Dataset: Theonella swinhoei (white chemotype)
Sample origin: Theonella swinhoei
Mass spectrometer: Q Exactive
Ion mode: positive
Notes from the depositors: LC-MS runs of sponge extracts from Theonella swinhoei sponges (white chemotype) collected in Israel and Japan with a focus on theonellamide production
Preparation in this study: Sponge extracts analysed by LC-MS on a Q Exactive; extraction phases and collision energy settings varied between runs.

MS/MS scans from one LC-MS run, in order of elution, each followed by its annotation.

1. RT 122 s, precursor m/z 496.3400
104.1073 (71, C5H14NO+), 184.0731 (100, C5H15NO4P+), 325.2727 (13), 355.2827 (4), 478.3289 (9, C24H49NO6P+ (loss of H2O)), 496.3388 (9, C24H51NO7P+ (precursor))
Call: lysophosphatidylcholine; LPC 16:0; C24H50NO7P; [M+H]+.

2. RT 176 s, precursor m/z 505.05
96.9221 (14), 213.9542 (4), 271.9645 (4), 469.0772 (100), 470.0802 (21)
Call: Unknown.

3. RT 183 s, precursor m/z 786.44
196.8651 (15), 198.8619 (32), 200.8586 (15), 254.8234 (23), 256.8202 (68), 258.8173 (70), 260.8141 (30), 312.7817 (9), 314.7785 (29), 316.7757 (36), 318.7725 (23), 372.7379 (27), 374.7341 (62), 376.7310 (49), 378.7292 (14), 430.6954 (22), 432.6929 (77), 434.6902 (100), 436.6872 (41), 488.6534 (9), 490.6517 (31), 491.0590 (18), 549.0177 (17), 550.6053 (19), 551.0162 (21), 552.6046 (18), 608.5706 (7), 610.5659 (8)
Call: Unassigned.

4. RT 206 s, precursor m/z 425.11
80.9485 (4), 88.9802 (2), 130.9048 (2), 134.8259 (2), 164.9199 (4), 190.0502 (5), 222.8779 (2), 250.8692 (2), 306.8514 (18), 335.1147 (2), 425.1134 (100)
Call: Unassigned.

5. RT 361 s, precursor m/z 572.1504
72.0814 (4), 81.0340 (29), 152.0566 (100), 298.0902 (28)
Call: Not annotated.

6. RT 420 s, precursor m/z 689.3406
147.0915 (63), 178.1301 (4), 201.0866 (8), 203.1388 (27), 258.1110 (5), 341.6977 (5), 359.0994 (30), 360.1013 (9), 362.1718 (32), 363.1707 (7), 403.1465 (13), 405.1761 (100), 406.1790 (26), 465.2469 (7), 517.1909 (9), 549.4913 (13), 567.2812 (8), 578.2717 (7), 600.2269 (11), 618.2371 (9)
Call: Not annotated.

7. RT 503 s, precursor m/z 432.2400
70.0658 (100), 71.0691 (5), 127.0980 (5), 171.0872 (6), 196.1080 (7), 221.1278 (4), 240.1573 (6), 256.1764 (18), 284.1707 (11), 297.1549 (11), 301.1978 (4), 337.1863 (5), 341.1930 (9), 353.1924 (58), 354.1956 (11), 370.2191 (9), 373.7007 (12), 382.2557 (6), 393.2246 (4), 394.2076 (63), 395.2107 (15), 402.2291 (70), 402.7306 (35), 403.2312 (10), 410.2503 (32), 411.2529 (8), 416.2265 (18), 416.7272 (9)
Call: No confident match or formula.

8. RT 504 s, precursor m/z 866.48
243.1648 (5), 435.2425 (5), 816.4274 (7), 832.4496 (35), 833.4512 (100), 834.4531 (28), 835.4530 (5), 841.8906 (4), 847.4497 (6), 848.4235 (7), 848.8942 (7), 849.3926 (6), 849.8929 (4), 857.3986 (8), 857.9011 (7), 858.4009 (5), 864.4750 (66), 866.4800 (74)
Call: No confident match or formula.

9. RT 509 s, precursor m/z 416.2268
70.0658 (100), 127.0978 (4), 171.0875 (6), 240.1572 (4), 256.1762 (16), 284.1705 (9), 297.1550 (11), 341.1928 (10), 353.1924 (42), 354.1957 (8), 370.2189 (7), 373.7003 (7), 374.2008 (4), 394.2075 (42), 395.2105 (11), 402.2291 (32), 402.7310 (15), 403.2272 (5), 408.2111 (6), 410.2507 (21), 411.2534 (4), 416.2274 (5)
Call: Unknown.

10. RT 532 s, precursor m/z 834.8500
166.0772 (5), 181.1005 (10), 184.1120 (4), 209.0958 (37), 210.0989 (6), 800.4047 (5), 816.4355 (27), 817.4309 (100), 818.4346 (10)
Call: Unassigned.

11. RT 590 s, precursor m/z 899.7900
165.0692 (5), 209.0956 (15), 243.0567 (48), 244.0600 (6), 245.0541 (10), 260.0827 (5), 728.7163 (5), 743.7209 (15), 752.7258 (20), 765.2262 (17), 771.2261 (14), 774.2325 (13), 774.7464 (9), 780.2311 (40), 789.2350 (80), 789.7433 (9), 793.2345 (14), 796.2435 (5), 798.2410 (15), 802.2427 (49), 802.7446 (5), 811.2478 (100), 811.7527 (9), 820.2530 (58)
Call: Not annotated.

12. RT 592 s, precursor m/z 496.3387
89.0602 (10), 104.1073 (93, C5H14NO+), 184.0732 (100, C5H15NO4P+), 325.2729 (74), 478.3310 (5, C24H49NO6P+ (loss of H2O))
Call: Fragments are those of a lysophosphatidylcholine. Mass fits LPC 16:0, C24H50NO7P, as [M+H]+.

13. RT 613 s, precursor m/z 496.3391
83.0863 (4, C6H11+), 86.0969 (5, C5H12N+), 92.0996 (5), 104.1073 (96, C5H14NO+), 184.0732 (88, C5H15NO4P+), 325.2732 (100), 478.3257 (8)
Call: LPC 16:0, C24H50NO7P, [M+H]+; lysophosphatidylcholine by its class-specific fragments.

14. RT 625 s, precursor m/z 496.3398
92.0997 (5), 104.1072 (83, C5H14NO+), 184.0731 (66, C5H15NO4P+), 325.2730 (100)
Call: Fragments are those of a lysophosphatidylcholine. Mass fits LPC 16:0, C24H50NO7P, as [M+H]+.

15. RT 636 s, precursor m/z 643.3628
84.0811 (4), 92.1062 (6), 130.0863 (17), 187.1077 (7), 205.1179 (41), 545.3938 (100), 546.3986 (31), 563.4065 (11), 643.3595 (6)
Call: Unassigned.

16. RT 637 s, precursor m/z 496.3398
83.0860 (5, C6H11+), 86.0967 (5, C5H12N+), 92.1064 (4), 104.1073 (100, C5H14NO+), 105.1107 (6), 184.0732 (76, C5H15NO4P+), 325.2730 (100), 478.3287 (5)
Call: Level 3: LPC 16:0 | C24H50NO7P | [M+H]+.

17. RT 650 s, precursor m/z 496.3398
81.0703 (4, C6H9+), 86.0969 (5, C5H12N+), 95.0861 (6, C7H11+), 104.1073 (83, C5H14NO+), 184.0731 (75, C5H15NO4P+), 325.2730 (100), 478.3271 (5), 496.3369 (5, C24H51NO7P+ (precursor))
Call: [M+H]+ of LPC 16:0, C24H50NO7P (rule-based lipid annotation). Branching and the place of the chain on the backbone are not determined.

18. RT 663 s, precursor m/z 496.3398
69.0705 (5, C5H9+), 95.0859 (4, C7H11+), 104.1072 (85, C5H14NO+), 105.1108 (4), 184.0730 (70, C5H15NO4P+), 185.0766 (4), 325.2728 (100)
Call: Lipid: LPC 16:0 (C24H50NO7P, [M+H]+). The spectrum gives chain length, not branching or attachment site.

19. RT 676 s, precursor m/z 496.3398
86.0972 (5, C5H12N+), 104.1073 (84, C5H14NO+), 184.0732 (70, C5H15NO4P+), 325.2730 (100), 478.3302 (5, C24H49NO6P+ (loss of H2O))
Call: LPC 16:0, C24H50NO7P, [M+H]+; lysophosphatidylcholine by its class-specific fragments. Branching and the place of the chain on the backbone are not determined.

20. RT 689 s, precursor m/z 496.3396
86.0970 (5, C5H12N+), 95.0860 (5, C7H11+), 104.1073 (84, C5H14NO+), 105.1105 (5), 184.0731 (65, C5H15NO4P+), 185.0768 (4), 325.2731 (100)
Call: lysophosphatidylcholine; LPC 16:0; C24H50NO7P; [M+H]+.
